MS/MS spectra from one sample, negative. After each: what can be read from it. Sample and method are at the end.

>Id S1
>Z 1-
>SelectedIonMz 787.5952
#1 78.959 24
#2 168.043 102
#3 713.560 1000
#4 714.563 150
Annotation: Lipid SM 36:2;O2 (C41H81N2O6P, [M+CH3COO]-); chains and positions are not fixed. Estimated probability 0.99.
Peaks: 168.043 C4H11NO4P-; 713.560 C40H78N2O6P-

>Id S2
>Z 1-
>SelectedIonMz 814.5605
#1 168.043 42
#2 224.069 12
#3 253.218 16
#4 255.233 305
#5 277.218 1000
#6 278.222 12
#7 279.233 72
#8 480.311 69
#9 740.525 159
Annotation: Lipid: PC 16:0_18:3 (C42H78NO8P, [M+CH3COO]-). Double-bond positions are not determined.
Peaks: 168.043 C4H11NO4P-; 255.233 C16H31O2-; 277.218 C18H29O2-; 279.233 C18H31O2-; 480.311 C23H47NO7P-; 740.525 C41H75NO8P-

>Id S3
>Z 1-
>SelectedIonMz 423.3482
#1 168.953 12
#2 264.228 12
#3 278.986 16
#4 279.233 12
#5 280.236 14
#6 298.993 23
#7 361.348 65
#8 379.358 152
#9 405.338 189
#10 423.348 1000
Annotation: Likely formula C26H48O4 ([M-H]-, ion C26H47O4-). Estimated probability 0.92.
Peaks: 279.233 C18H31O2-; 361.348 C25H45O-; 379.358 C25H47O2-; 405.338 C26H45O3-; 423.348 C26H47O4- precursor

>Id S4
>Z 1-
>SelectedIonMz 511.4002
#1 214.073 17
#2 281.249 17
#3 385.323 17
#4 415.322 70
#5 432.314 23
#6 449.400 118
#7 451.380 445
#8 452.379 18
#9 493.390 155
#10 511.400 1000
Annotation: Composition C30H55O6-; not identified further. Estimated probability 0.99.
Peaks: 415.322 C27H43O3-; 449.400 C29H53O3-; 451.380 C28H51O4-; 493.390 C30H53O5-; 511.400 C30H55O6- precursor

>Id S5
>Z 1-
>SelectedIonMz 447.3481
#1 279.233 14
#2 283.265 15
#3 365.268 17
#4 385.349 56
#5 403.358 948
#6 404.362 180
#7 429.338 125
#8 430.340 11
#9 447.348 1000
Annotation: Likely formula C28H48O4 ([M-H]-, ion C28H47O4-). Likely class: Fatty Acyls. Estimated probability 0.96.
Peaks: 385.349 C27H45O-; 403.358 C27H47O2-; 429.338 C28H45O3-; 447.348 C28H47O4- precursor

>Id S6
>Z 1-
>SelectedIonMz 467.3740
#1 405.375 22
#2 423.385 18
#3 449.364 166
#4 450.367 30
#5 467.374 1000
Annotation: Composition C28H51O5-; not identified further. Estimated probability 0.98.
Peaks: 405.375 C27H49O2-; 423.385 C27H51O3-; 449.364 C28H49O4-; 467.374 C28H51O5- precursor

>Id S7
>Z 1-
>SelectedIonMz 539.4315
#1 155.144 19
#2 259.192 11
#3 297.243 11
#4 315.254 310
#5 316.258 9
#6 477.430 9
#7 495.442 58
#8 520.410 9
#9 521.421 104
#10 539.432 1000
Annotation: Likely formula C32H60O6 ([M-H]-, ion C32H59O6-). Likely class: Fatty Acyls. Estimated probability 0.99.
Peaks: 155.144 C10H19O-; 315.254 C18H35O4-; 495.442 C31H59O4-; 521.421 C32H57O5-; 539.432 C32H59O6- precursor

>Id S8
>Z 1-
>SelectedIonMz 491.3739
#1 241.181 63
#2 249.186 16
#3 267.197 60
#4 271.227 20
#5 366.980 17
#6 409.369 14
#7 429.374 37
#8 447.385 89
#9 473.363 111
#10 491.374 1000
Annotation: Composition C30H51O5-; not identified further. Estimated probability 0.99.
Peaks: 241.181 C14H25O3-; 249.186 C16H25O2-; 267.197 C16H27O3-; 271.227 C16H31O3-; 409.369 C26H49O3-; 429.374 C29H49O2-; 447.385 C29H51O3-; 473.363 C30H49O4-; 491.374 C30H51O5- precursor
Ranked candidates for C30H52O5 [M-H]-: 0.35 CCCCCCC1(O)CC2CC(O)CCC2(C)C2CC(O)C3(C)C(C(C)CCC(=O)O)CCC3C21; 0.09 CCCCC1(O)C(CC)C2CC(O)CCC2(C)C2CC(O)C3(C)C(C(C)CCC(=O)O)CCC3C21; 0.56 something else

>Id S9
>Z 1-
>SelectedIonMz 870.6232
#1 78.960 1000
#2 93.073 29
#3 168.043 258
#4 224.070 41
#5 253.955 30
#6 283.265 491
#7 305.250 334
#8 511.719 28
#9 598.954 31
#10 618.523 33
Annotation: Composition C48H89NO10P-; not identified further. Likely class: Glycerophospholipids. Estimated probability 0.94.
Peaks: 78.960 O3P-; 168.043 C4H11NO4P-; 224.070 C7H15NO5P-; 283.265 C18H35O2-; 305.250 C20H33O2-

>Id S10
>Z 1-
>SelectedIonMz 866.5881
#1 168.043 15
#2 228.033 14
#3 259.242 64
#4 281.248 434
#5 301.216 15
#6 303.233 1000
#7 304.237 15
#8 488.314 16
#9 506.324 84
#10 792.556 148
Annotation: phosphatidylcholine; PC 18:1_20:4; C46H82NO8P; [M+CH3COO]-.
Peaks: 259.242 C19H31-; 281.248 C18H33O2-; 303.233 C20H31O2-; 506.324 C25H49NO7P-; 792.556 C45H79NO8P-

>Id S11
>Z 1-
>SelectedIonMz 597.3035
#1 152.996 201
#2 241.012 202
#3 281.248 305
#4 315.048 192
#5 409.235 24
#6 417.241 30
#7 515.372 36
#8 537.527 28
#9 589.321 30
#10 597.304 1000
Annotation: Lipid: LPI 18:1 (C27H51O12P, [M-H]-).
Peaks: 152.996 C3H6O5P-; 241.012 C6H10O8P-; 281.248 C18H33O2-; 315.048 C9H16O10P-; 409.235 C19H38O7P-; 417.241 C21H38O6P-; 597.304 C27H50O12P- precursor

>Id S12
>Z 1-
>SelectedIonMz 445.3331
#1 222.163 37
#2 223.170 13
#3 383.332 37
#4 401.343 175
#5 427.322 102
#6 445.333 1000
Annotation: Composition C28H45O4-; not identified further. Estimated probability 1.00.
Peaks: 222.163 C14H22O2-•; 223.170 C14H23O2-; 383.332 C27H43O-; 401.343 C27H45O2-; 427.322 C28H43O3-; 445.333 C28H45O4- precursor

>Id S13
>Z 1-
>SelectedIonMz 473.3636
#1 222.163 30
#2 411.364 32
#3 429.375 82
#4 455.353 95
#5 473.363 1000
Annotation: Likely formula C30H50O4 ([M-H]-, ion C30H49O4-). Estimated probability 0.99.
Peaks: 222.163 C14H22O2-•; 411.364 C29H47O-; 429.375 C29H49O2-; 455.353 C30H47O3-; 473.363 C30H49O4- precursor

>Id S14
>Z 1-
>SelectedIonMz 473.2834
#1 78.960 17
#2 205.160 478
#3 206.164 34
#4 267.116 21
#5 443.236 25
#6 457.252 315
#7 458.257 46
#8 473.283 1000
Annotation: Likely formula C28H43O4P ([M-H]-, ion C28H42O4P-). Estimated probability 0.99.
Peaks: 205.160 C14H21O-; 267.116 C14H20O3P-; 443.236 C26H36O4P-; 457.252 C27H38O4P-; 473.283 C28H42O4P- precursor
Ranked candidates for C28H43O4P [M-H]-: 0.44 bis(2,4-ditert-butylphenyl) hydrogen phosphate, CC(C)(C)c1ccc(OP(=O)(O)Oc2ccc(C(C)(C)C)cc2C(C)(C)C)c(C(C)(C)C)c1; 0.11 bis(3,5-ditert-butyl-4-hydroxyphenyl)phosphinic acid, CC(C)(C)c1cc(P(=O)(O)c2cc(C(C)(C)C)c(O)c(C(C)(C)C)c2)cc(C(C)(C)C)c1O; 0.04 bis(3,5-ditert-butylphenyl) hydrogen phosphate, CC(C)(C)c1cc(OP(=O)(O)Oc2cc(C(C)(C)C)cc(C(C)(C)C)c2)cc(C(C)(C)C)c1; 0.41 something else

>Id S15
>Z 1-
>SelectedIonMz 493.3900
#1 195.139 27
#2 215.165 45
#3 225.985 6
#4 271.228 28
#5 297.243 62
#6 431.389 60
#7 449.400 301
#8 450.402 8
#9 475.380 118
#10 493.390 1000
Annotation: Likely formula C30H54O5 ([M-H]-, ion C30H53O5-). Estimated probability 0.97.
Peaks: 195.139 C12H19O2-; 215.165 C12H23O3-; 271.228 C16H31O3-; 297.243 C18H33O3-; 431.389 C29H51O2-; 449.400 C29H53O3-; 475.380 C30H51O4-; 493.390 C30H53O5- precursor

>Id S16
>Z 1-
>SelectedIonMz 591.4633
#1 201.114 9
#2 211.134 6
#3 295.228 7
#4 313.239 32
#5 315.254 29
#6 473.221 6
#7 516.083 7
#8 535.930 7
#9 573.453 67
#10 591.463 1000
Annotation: Likely formula C36H64O6 ([M-H]-, ion C36H63O6-). Estimated probability 0.93.
Peaks: 201.114 C10H17O4-; 211.134 C12H19O3-; 295.228 C18H31O3-; 313.239 C18H33O4-; 315.254 C18H35O4-; 573.453 C36H61O5-; 591.463 C36H63O6- precursor
Ranked candidates for C36H64O6 [M-H]-: 0.12 calamistrin E, CCCCCCCCCC=CCCC(O)C1CCC(C(O)CCCCCCCCCC(O)CCC2=CC(C)OC2=O)O1; 0.05 CCCCCCC(O)CCCC(O)C1CCC(C2CCC(C(O)CCCCCCCCCCCc3coc(C)c3)O2)O1; 0.05 CCCCCCCCCCC(O)C1CCC(C2CCC(C(O)CCCCCCCCCCCC3=CC(C)OC3=O)O2)O1; 0.03 CCCCCCCCCCC(O)C1CCC(C2CCC(C(O)CCCCCCCCC(O)CC3=CC(C)OC3=O)C2)O1; 0.03 CCCCCCCCCCCC=CCCC(O)C(O)CCC(O)C1CCC(CCCCCCCC2=CC(C)OC2=O)O1; 0.72 something else

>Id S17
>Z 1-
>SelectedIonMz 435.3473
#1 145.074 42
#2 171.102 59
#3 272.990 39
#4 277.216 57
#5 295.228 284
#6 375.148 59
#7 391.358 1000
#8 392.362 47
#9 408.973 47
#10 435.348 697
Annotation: Composition C27H47O4-; not identified further. Estimated probability 0.98.
Peaks: 171.102 C9H15O3-; 277.216 C18H29O2-; 295.228 C18H31O3-; 391.358 C26H47O2-; 435.348 C27H47O4- precursor

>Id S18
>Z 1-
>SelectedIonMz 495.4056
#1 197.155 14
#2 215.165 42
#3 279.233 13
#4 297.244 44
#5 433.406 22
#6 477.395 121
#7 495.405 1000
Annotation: Likely formula C30H56O5 ([M-H]-, ion C30H55O5-). Likely class: Fatty Acyls. Estimated probability 0.98.
Peaks: 197.155 C12H21O2-; 215.165 C12H23O3-; 279.233 C18H31O2-; 297.244 C18H33O3-; 433.406 C29H53O2-; 477.395 C30H53O4-; 495.405 C30H55O5- precursor

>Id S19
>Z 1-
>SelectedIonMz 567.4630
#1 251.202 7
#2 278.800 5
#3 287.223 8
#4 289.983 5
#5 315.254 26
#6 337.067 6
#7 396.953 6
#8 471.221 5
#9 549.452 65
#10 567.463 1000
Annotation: Likely formula C34H64O6 ([M-H]-, ion C34H63O6-). Estimated probability 0.94.
Peaks: 251.202 C16H27O2-; 287.223 C16H31O4-; 315.254 C18H35O4-; 549.452 C34H61O5-; 567.463 C34H63O6- precursor

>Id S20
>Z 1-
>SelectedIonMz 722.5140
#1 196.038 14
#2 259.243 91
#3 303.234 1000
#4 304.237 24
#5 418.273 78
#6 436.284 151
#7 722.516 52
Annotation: Likely formula C41H74NO7P ([M-H]-, ion C41H73NO7P-). Likely class: Glycerophospholipids. Estimated probability 1.00.
Peaks: 259.243 C19H31-; 303.234 C20H31O2-; 418.273 C21H41NO5P-; 436.284 C21H43NO6P-; 722.516 C41H73NO7P- precursor

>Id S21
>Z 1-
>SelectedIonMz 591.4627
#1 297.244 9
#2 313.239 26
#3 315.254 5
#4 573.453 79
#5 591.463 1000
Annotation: Likely formula C36H64O6 ([M-H]-, ion C36H63O6-). Estimated probability 0.98.
Peaks: 297.244 C18H33O3-; 313.239 C18H33O4-; 315.254 C18H35O4-; 573.453 C36H61O5-; 591.463 C36H63O6- precursor
Ranked candidates for C36H64O6 [M-H]-: 0.13 calamistrin E, CCCCCCCCCC=CCCC(O)C1CCC(C(O)CCCCCCCCCC(O)CCC2=CC(C)OC2=O)O1; 0.05 CCCCCCC(O)CCCC(O)C1CCC(C2CCC(C(O)CCCCCCCCCCCc3coc(C)c3)O2)O1; 0.05 CCCCCCCCCCC(O)C1CCC(C2CCC(C(O)CCCCCCCCCCCC3=CC(C)OC3=O)O2)O1; 0.03 CCCCCCCCCCC(O)C1CCC(C2CCC(C(O)CCCCCCCCC(O)CC3=CC(C)OC3=O)C2)O1; 0.03 CCCCCCCCCCCC=CCCC(O)C(O)CCC(O)C1CCC(CCCCCCCC2=CC(C)OC2=O)O1; 0.71 something else

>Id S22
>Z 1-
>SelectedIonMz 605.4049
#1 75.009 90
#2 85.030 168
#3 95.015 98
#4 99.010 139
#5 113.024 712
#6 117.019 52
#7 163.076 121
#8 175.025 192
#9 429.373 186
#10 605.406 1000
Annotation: Composition C35H57O8-; not identified further. Estimated probability 1.00.
Peaks: 75.009 C2H3O3-; 85.030 C4H5O2-; 95.015 C5H3O2-; 99.010 C4H3O3-; 113.024 C5H5O3-; 117.019 C4H5O4-; 163.076 C10H11O2-; 175.025 C6H7O6-; 429.373 C29H49O2-; 605.406 C35H57O8- precursor

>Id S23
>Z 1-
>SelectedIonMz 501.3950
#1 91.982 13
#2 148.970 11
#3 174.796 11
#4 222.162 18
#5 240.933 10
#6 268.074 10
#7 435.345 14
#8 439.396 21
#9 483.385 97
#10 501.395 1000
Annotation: Likely formula C32H54O4 ([M-H]-, ion C32H53O4-). Likely class: Fatty Acyls. Estimated probability 0.98.
Peaks: 222.162 C14H22O2-•; 439.396 C31H51O-; 483.385 C32H51O3-; 501.395 C32H53O4- precursor

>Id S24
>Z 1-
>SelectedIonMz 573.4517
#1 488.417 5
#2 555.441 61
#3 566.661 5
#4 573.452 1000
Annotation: Composition C36H61O5-; not identified further. Estimated probability 0.95.
Peaks: 555.441 C36H59O4-; 573.452 C36H61O5- precursor
Ranked candidates for C36H62O5 [M-H]-: 0.14 CCCCCCCCOC1=C(C)C(C)C(O)C=C1CCC(C)CCCC(C)(O)CCCC(C)=CCC=C(C)C(=O)O; 0.09 CCCCCCCCC12OC(C)(CCC=C(C)CCCC(C)(O)CCCC(C)C(=O)O)CCC1=CC(O)C(C)=C2C; 0.77 something else

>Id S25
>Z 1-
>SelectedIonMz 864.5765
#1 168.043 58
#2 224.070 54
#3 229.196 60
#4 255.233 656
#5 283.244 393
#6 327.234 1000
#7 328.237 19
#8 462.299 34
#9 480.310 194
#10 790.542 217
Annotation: Head-group and chain ions give phosphatidylcholine: PC 16:0_22:6, C46H80NO8P, [M+CH3COO]-.
Peaks: 168.043 C4H11NO4P-; 224.070 C7H15NO5P-; 229.196 C17H25-; 255.233 C16H31O2-; 283.244 C21H31-; 327.234 C22H31O2-; 790.542 C45H77NO8P-

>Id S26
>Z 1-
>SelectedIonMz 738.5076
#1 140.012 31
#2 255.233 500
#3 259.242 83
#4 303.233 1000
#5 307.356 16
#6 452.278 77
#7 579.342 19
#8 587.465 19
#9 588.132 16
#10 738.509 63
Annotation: Level 3: PE 16:0_20:4 | C41H74NO8P | [M-H]-.
Peaks: 255.233 C16H31O2-; 259.242 C19H31-; 303.233 C20H31O2-; 452.278 C21H43NO7P-; 738.509 C41H73NO8P- precursor

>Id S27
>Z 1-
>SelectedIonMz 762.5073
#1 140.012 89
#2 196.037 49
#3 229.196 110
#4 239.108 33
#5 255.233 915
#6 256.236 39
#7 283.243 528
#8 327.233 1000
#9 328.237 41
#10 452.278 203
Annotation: Lipid: PE 16:0_22:6 (C43H74NO8P, [M-H]-). Double-bond positions are not determined.
Peaks: 140.012 C2H7NO4P-; 196.037 C5H11NO5P-; 229.196 C17H25-; 255.233 C16H31O2-; 283.243 C21H31-; 327.233 C22H31O2-

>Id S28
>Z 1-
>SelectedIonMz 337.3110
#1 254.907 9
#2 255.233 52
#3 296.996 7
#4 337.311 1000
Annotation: Likely formula C22H42O2 ([M-H]-, ion C22H41O2-). Estimated probability 0.91.
Peaks: 255.233 C16H31O2-; 337.311 C22H41O2- precursor
Ranked candidates for C22H42O2 [M-H]-: 0.06 Cyclohexyl palmitate, CCCCCCCCCCCCCCCC(=O)OC1CCCCC1; 0.04 Phytyl acetate, CC(=O)OCC=C(C)CCCC(C)CCCC(C)CCCC(C)C; 0.90 something else

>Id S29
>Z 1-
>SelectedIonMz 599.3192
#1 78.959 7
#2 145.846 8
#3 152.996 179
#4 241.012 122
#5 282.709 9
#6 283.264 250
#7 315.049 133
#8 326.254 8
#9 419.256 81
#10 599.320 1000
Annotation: [M-H]- of LPI 18:0, C27H53O12P (rule-based lipid annotation).
Peaks: 152.996 C3H6O5P-; 241.012 C6H10O8P-; 283.264 C18H35O2-; 315.049 C9H16O10P-; 419.256 C21H40O6P-; 599.320 C27H52O12P- precursor

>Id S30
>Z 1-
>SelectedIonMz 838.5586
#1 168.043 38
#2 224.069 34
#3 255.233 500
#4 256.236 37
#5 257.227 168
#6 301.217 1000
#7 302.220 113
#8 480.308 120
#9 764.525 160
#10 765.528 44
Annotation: Fragments are those of a phosphatidylcholine. Mass fits PC 16:0_20:5, C44H78NO8P, as [M+CH3COO]-. Double-bond positions are not determined.
Peaks: 255.233 C16H31O2-; 257.227 C19H29-; 301.217 C20H29O2-; 480.308 C23H47NO7P-; 764.525 C43H75NO8P-
